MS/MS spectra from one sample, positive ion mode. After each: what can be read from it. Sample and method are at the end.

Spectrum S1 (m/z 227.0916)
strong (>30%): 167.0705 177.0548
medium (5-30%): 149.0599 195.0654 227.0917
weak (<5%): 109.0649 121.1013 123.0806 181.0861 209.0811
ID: The ion is C11H15O5+. tR 4.2 min.
Fragment ions: 227.0917 precursor; 209.0811 C11H13O4+; 195.0654 C10H11O4+; 181.0861 C10H13O3+; 177.0548 C10H9O3+; 167.0705 C9H11O3+; 149.0599 C9H9O2+

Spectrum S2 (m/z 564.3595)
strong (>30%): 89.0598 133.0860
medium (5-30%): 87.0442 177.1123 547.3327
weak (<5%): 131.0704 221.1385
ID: dodecaethylene glycol, C24H50O13, [M+NH4]+, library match (level 2). SMILES OCCOCCOCCOCCOCCOCCOCCOCCOCCOCCOCCOCCO. Belongs to Organooxygen compounds. tR 4.3 min.
Fragment ions: 547.3327 C24H51O13+; 221.1385 C10H21O5+; 177.1123 C8H17O4+; 131.0704 C6H11O3+; 89.0598 C4H9O2+; 87.0442 C4H7O2+

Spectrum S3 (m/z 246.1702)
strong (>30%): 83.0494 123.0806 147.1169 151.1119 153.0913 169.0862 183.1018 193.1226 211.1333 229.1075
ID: Ion C12H24NO4+, likely [M+NH4]+ of C12H20O4; structure open. tR 4.3 min.
Chance of each structure for C12H20O4 [M+NH4]+: 3-(5,6-dihydroxyheptyl)-4-methyl-2H-furan-5-one, CC1=C(CCCCC(O)C(C)O)COC1=O (0.20); something else (0.80)
Fragment ions: 211.1333 C12H19O3+; 193.1226 C12H17O2+; 183.1018 C10H15O3+; 169.0862 C9H13O3+; 153.0913 C9H13O2+; 151.1119 C10H15O+; 147.1169 C11H15+; 83.0494 C5H7O+

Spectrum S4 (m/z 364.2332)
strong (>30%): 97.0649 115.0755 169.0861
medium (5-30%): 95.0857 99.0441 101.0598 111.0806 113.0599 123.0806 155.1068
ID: Ion C17H34NO7+, likely [M+NH4]+ of C17H30O7; structure open. tR 4.3 min.
Fragment ions: 169.0861 C9H13O3+; 155.1068 C9H15O2+; 115.0755 C6H11O2+; 113.0599 C6H9O2+; 111.0806 C7H11O+; 101.0598 C5H9O2+; 99.0441 C5H7O2+; 97.0649 C6H9O+; 95.0857 C7H11+

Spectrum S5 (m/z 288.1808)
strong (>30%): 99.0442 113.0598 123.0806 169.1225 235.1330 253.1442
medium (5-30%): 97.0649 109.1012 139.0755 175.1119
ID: The ion is C14H26NO5+. tR 4.3 min.
Fragment ions: 253.1442 C14H21O4+; 235.1330 C14H19O3+; 175.1119 C12H15O+; 169.1225 C10H17O2+; 139.0755 C8H11O2+; 113.0598 C6H9O2+; 109.1012 C8H13+; 99.0442 C5H7O2+; 97.0649 C6H9O+

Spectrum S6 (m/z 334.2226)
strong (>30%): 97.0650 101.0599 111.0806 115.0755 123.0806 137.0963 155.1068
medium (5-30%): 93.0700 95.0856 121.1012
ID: The ion is C16H32NO6+. tR 4.3 min.
Fragment ions: 155.1068 C9H15O2+; 115.0755 C6H11O2+; 111.0806 C7H11O+; 101.0599 C5H9O2+; 97.0650 C6H9O+; 95.0856 C7H11+; 93.0700 C7H9+

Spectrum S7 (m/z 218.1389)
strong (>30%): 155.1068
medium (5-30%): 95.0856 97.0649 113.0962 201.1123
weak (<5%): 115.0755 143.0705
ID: The ion is C10H20NO4+. tR 4.3 min.
Fragment ions: 201.1123 C10H17O4+; 155.1068 C9H15O2+; 115.0755 C6H11O2+; 113.0962 C7H13O+; 97.0649 C6H9O+; 95.0856 C7H11+

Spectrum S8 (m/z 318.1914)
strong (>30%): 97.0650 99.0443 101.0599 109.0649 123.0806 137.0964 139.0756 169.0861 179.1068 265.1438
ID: Ion C15H28NO6+, likely [M+NH4]+ of C15H24O6; structure open. tR 4.3 min.
Fragment ions: 265.1438 C15H21O4+; 169.0861 C9H13O3+; 139.0756 C8H11O2+; 109.0649 C7H9O+; 101.0599 C5H9O2+; 99.0443 C5H7O2+; 97.0650 C6H9O+

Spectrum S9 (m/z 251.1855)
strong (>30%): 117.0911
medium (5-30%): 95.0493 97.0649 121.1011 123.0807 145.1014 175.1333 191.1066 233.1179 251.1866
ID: Ion C12H27O5+, likely [M+H]+ of C12H26O5; structure open. Class: Organooxygen compounds. tR 4.4 min.
Chance of each structure for C12H26O5 [M+H]+: Tetrapropylene glycol, CC(O)COC(C)COC(C)COC(C)CO (0.16); 3-[3-[3-(3-hydroxypropoxy)propoxy]propoxy]propan-1-ol, OCCCOCCCOCCCOCCCO (0.07); CC(O)COC(C)COCC(C)OCC(C)O (0.06); CC(O)COCC(C)OC(C)COCC(C)O (0.04); something else (0.67)
Fragment ions: 251.1866 precursor; 175.1333 C9H19O3+; 117.0911 C6H13O2+; 97.0649 C6H9O+; 95.0493 C6H7O+

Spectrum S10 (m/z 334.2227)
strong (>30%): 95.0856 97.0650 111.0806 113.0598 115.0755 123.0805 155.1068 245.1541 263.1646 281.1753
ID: The ion is C16H32NO6+. tR 4.4 min.
Fragment ions: 281.1753 C16H25O4+; 263.1646 C16H23O3+; 245.1541 C16H21O2+; 155.1068 C9H15O2+; 115.0755 C6H11O2+; 113.0598 C6H9O2+; 111.0806 C7H11O+; 97.0650 C6H9O+; 95.0856 C7H11+

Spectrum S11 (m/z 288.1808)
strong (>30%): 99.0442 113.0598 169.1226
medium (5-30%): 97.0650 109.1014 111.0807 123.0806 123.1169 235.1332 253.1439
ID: The ion is C14H26NO5+. tR 4.4 min.
Fragment ions: 253.1439 C14H21O4+; 235.1332 C14H19O3+; 169.1226 C10H17O2+; 123.1169 C9H15+; 113.0598 C6H9O2+; 111.0807 C7H11O+; 109.1014 C8H13+; 99.0442 C5H7O2+; 97.0650 C6H9O+

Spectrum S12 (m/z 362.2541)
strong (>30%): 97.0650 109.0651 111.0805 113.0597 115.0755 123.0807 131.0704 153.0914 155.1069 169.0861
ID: Ion C18H36NO6+, likely [M+NH4]+ of C18H32O6; structure open. tR 4.4 min.
Fragment ions: 169.0861 C9H13O3+; 155.1069 C9H15O2+; 153.0914 C9H13O2+; 131.0704 C6H11O3+; 115.0755 C6H11O2+; 113.0597 C6H9O2+; 111.0805 C7H11O+; 109.0651 C7H9O+; 97.0650 C6H9O+

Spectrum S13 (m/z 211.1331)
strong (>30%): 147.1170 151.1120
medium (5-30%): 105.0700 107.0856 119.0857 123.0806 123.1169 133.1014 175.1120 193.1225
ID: The ion is C12H19O3+. tR 4.4 min.
Fragment ions: 193.1225 C12H17O2+; 175.1120 C12H15O+; 151.1120 C10H15O+; 147.1170 C11H15+; 123.1169 C9H15+; 119.0857 C9H11+; 107.0856 C8H11+; 105.0700 C8H9+

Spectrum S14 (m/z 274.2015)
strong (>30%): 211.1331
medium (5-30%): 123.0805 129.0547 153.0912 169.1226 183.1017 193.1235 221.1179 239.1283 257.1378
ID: The ion is C14H28NO4+. tR 4.4 min.
Fragment ions: 211.1331 C12H19O3+; 193.1235 C12H17O2+; 169.1226 C10H17O2+; 129.0547 C6H9O3+

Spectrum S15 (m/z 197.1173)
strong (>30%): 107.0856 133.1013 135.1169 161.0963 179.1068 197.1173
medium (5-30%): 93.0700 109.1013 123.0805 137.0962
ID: C11H16O3, seen as [M+H]+. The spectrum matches Loliolide, CC1(C)CC(O)CC2(C)OC(=O)C=C12 (MSI level 2). Class: Benzofurans. tR 4.4 min.
Fragment ions: 197.1173 precursor; 179.1068 C11H15O2+; 161.0963 C11H13O+; 135.1169 C10H15+; 109.1013 C8H13+; 107.0856 C8H11+; 93.0700 C7H9+

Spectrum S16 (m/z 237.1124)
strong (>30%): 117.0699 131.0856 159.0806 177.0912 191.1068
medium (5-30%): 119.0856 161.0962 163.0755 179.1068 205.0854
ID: The ion is C13H17O4+. tR 4.5 min.
Fragment ions: 205.0854 C12H13O3+; 191.1068 C12H15O2+; 179.1068 C11H15O2+; 177.0912 C11H13O2+; 163.0755 C10H11O2+; 161.0962 C11H13O+; 159.0806 C11H11O+; 131.0856 C10H11+; 119.0856 C9H11+; 117.0699 C9H9+

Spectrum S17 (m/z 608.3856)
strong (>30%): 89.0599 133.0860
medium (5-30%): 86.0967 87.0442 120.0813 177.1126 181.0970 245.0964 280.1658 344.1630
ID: The ion is C26H58NO14+. Class: Organooxygen compounds. tR 4.5 min.
Fragment ions: 245.0964 C18H13O+; 177.1126 C8H17O4+; 89.0599 C4H9O2+; 87.0442 C4H7O2+

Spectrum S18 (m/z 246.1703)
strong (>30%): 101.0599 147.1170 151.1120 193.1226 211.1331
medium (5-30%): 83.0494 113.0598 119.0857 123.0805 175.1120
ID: The ion is C12H24NO4+. tR 4.5 min.
Fragment ions: 211.1331 C12H19O3+; 193.1226 C12H17O2+; 175.1120 C12H15O+; 151.1120 C10H15O+; 147.1170 C11H15+; 119.0857 C9H11+; 113.0598 C6H9O2+; 101.0599 C5H9O2+; 83.0494 C5H7O+

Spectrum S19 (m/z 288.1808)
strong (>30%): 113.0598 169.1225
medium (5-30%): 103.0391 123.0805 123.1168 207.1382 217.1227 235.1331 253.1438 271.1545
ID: The ion is C14H26NO5+. tR 4.5 min.
Fragment ions: 271.1545 C14H23O5+; 253.1438 C14H21O4+; 235.1331 C14H19O3+; 217.1227 C14H17O2+; 207.1382 C13H19O2+; 169.1225 C10H17O2+; 123.1168 C9H15+; 113.0598 C6H9O2+; 103.0391 C4H7O3+

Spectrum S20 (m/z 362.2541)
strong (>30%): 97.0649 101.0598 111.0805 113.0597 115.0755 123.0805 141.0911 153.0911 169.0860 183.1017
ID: Ion C18H36NO6+, likely [M+NH4]+ of C18H32O6; structure open. tR 4.5 min.
Fragment ions: 183.1017 C10H15O3+; 169.0860 C9H13O3+; 153.0911 C9H13O2+; 141.0911 C8H13O2+; 115.0755 C6H11O2+; 113.0597 C6H9O2+; 111.0805 C7H11O+; 101.0598 C5H9O2+; 97.0649 C6H9O+

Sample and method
Species: Pseudo-nitzschia cuspidata
Mass spectrometer: Q Exactive
Study design: Cultures of the diatom Pseudo-nitzschia cuspidata treated with jasmonic acid were analysed by LC-MS on a Q Exactive, alongside domoic acid and related standards, blanks and QC runs.
Method: Q Exactive
Treatment: jasmonic acid
Data set: 220420 PcuspJA EnvMetabOrbi
Accession: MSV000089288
